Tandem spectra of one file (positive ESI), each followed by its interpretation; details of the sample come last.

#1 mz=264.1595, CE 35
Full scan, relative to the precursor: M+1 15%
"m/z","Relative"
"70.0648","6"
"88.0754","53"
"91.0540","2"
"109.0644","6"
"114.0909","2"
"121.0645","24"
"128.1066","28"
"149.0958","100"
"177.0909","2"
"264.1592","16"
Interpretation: Ion formula C15H22NO3+; adduct and structure open. Likely class: Organooxygen compounds. Estimated probability 1.00. Elutes at 422 s.
Fragment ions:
  70.0648 C4H8N+
  88.0754 C4H10NO+
  109.0644 C7H9O+
  121.0645 C8H9O+
  128.1066 C7H14NO+
  149.0958 C10H13O+
  264.1592 precursor

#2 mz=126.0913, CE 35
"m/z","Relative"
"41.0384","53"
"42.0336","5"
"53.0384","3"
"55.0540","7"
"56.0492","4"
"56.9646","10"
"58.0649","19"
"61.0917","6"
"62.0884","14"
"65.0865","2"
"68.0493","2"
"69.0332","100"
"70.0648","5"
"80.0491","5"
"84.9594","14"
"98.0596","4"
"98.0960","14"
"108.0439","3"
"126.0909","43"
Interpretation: Ion formula C7H12NO+; adduct and structure open. Estimated probability 1.00. Elutes at 413 s.
Fragment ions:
  41.0384 C3H5+
  42.0336 C2H4N+
  55.0540 C4H7+
  58.0649 C3H8N+
  69.0332 C4H5O+
  70.0648 C4H8N+
  80.0491 C5H6N+
  98.0596 C5H8NO+
  98.0960 C6H12N+
  126.0909 precursor

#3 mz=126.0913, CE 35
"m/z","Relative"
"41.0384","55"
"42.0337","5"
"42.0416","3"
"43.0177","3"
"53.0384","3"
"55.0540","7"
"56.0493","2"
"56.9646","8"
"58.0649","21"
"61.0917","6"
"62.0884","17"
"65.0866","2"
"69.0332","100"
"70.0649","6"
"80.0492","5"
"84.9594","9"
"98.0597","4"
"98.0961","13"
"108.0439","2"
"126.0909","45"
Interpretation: Ion formula C7H12NO+; adduct and structure open. Estimated probability 1.00. Elutes at 417 s.
Fragment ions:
  41.0384 C3H5+
  42.0337 C2H4N+
  55.0540 C4H7+
  58.0649 C3H8N+
  69.0332 C4H5O+
  70.0649 C4H8N+
  80.0492 C5H6N+
  98.0597 C5H8NO+
  98.0961 C6H12N+
  126.0909 precursor

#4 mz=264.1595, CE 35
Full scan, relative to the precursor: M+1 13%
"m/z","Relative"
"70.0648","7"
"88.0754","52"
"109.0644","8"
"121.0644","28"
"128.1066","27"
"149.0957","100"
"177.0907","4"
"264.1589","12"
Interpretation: Ion formula C15H22NO3+; adduct and structure open. Likely class: Organooxygen compounds. Estimated probability 1.00. Elutes at 415 s.
Fragment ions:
  70.0648 C4H8N+
  88.0754 C4H10NO+
  109.0644 C7H9O+
  121.0644 C8H9O+
  128.1066 C7H14NO+
  149.0957 C10H13O+
  264.1589 precursor

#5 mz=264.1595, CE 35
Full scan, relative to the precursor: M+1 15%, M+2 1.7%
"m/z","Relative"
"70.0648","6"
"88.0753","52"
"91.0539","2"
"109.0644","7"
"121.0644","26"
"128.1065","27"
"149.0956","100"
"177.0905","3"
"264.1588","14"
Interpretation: Ion formula C15H22NO3+; adduct and structure open. Likely class: Organooxygen compounds. Estimated probability 1.00. Elutes at 419 s.
Fragment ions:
  70.0648 C4H8N+
  88.0753 C4H10NO+
  109.0644 C7H9O+
  121.0644 C8H9O+
  128.1065 C7H14NO+
  149.0956 C10H13O+
  264.1588 precursor

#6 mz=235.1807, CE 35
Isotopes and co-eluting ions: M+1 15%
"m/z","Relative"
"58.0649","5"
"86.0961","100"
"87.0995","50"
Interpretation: Likely formula C14H22N2O ([M+H]+, ion C14H23N2O+). Likely class: Benzene and substituted derivatives. Estimated probability 0.99. Elutes at 419 s.
Fragment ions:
  58.0649 C3H8N+
  86.0961 C5H12N+

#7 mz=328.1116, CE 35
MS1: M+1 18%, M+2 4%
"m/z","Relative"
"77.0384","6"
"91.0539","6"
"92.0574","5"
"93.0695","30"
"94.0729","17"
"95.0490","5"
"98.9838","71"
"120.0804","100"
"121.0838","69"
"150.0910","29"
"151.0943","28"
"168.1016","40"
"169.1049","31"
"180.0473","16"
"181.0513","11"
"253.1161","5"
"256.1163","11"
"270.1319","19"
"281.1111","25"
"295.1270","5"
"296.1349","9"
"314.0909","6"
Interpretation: Ion formula C17H18N3O2S+; adduct and structure open. Estimated probability 0.99. Elutes at 416 s.
Fragment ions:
  77.0384 C6H5+
  91.0539 C7H7+
  93.0695 C7H9+
  95.0490 C6H7O+
  120.0804 C8H10N+
  150.0910 C9H12NO+
  168.1016 C9H14NO2+
  180.0473 C9H10NOS+
  181.0513 C12H7NO+•

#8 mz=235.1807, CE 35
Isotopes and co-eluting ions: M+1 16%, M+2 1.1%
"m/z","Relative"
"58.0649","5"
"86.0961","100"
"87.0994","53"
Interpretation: Likely formula C14H22N2O ([M+H]+, ion C14H23N2O+). Likely class: Benzene and substituted derivatives. Estimated probability 0.99. Elutes at 415 s.
Fragment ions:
  58.0649 C3H8N+
  86.0961 C5H12N+

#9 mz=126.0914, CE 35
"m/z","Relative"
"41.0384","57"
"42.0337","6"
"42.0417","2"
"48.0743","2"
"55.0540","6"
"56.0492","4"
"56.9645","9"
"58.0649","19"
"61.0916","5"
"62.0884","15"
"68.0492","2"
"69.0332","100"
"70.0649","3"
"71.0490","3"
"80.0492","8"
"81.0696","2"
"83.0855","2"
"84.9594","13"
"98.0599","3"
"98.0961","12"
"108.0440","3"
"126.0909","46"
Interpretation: Ion formula C7H12NO+; adduct and structure open. Estimated probability 1.00. Elutes at 424 s.
Fragment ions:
  41.0384 C3H5+
  42.0337 C2H4N+
  55.0540 C4H7+
  56.0492 C3H6N+
  58.0649 C3H8N+
  69.0332 C4H5O+
  80.0492 C5H6N+
  98.0961 C6H12N+
  126.0909 precursor

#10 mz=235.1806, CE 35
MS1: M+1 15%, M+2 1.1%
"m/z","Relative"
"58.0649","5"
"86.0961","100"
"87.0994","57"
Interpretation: Likely formula C14H22N2O ([M+H]+, ion C14H23N2O+). Likely class: Benzene and substituted derivatives. Estimated probability 0.99. Elutes at 423 s.
Fragment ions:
  58.0649 C3H8N+
  86.0961 C5H12N+

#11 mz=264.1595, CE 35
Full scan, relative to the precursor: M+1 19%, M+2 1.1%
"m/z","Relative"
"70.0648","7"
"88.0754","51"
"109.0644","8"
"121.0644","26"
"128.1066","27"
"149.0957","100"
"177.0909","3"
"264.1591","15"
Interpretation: Ion formula C15H22NO3+; adduct and structure open. Likely class: Organooxygen compounds. Estimated probability 1.00. Elutes at 412 s.
Fragment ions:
  70.0648 C4H8N+
  88.0754 C4H10NO+
  109.0644 C7H9O+
  121.0644 C8H9O+
  128.1066 C7H14NO+
  149.0957 C10H13O+
  264.1591 precursor

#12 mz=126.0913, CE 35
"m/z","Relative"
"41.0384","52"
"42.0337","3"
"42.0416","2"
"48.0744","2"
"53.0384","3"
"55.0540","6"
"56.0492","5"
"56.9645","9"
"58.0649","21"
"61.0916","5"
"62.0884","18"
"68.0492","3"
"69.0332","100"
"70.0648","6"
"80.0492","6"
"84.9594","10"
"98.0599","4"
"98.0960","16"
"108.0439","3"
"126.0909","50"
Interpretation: Ion formula C7H12NO+; adduct and structure open. Estimated probability 1.00. Elutes at 420 s.
Fragment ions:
  41.0384 C3H5+
  55.0540 C4H7+
  56.0492 C3H6N+
  58.0649 C3H8N+
  69.0332 C4H5O+
  70.0648 C4H8N+
  80.0492 C5H6N+
  98.0960 C6H12N+
  126.0909 precursor

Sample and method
Species: Homo sapiens
Mass spectrometer: Thermo Orbitrap Fusion Lumos Tribrid
Sample: treatment: CD19 CAR T cell therapy; method: reversed-phase positive; material: bone marrow serum; clinical group: leukemia, short-term responder to CD19 CAR T therapy; time: day 28 after CAR T infusion; outcome: Short term responders
Data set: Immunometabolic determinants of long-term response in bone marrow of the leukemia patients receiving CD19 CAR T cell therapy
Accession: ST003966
